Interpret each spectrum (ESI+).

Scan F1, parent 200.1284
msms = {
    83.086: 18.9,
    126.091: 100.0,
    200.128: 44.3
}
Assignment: Ion C10H18NO3+, likely [M+H]+ of C10H17NO3; structure open. (p = 0.96). RT 5.4 min.

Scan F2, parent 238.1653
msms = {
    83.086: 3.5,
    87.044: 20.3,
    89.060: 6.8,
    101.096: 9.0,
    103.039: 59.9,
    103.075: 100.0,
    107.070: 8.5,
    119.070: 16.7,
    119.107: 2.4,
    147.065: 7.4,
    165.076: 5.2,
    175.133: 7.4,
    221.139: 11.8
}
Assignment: The ion is C10H24NO5+. (p = 0.99). RT 5.5 min.

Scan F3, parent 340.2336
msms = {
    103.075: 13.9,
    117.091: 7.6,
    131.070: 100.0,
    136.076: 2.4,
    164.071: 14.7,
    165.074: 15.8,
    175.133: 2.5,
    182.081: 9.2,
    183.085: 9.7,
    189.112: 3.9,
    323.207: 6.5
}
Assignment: Ion C15H34NO7+, likely [M+NH4]+ of C15H30O7; structure open. (p = 0.93). RT 5.5 min.

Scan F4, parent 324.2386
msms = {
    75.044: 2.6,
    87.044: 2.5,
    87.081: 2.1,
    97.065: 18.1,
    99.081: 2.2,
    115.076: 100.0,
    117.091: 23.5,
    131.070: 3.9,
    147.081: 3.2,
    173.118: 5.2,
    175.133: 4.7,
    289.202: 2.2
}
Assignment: Ion C15H34NO6+, likely [M+NH4]+ of C15H30O6; structure open. (p = 0.99). RT 5.4 min.

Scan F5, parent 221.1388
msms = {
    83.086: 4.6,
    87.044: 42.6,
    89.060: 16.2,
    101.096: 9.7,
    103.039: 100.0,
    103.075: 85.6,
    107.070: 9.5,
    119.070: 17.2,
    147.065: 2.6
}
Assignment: Ion C10H21O5+, likely [M+H]+ of C10H20O5; structure open. (p = 0.98). RT 5.5 min.
Possible structures for C10H20O5 [M+H]+ (probability): 2-[2-(2-butoxyethoxy)ethoxy]acetic acid, CCCCOCCOCCOCC(=O)O (34%) | not listed (66%)

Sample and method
Source given for the study: environmental samples
MS platform: Q Exactive
Preparation in this study: Water and aerosol filter extracts cleaned up by PPL solid-phase extraction, analysed by non-targeted LC-MS/MS on a Q Exactive.
Sample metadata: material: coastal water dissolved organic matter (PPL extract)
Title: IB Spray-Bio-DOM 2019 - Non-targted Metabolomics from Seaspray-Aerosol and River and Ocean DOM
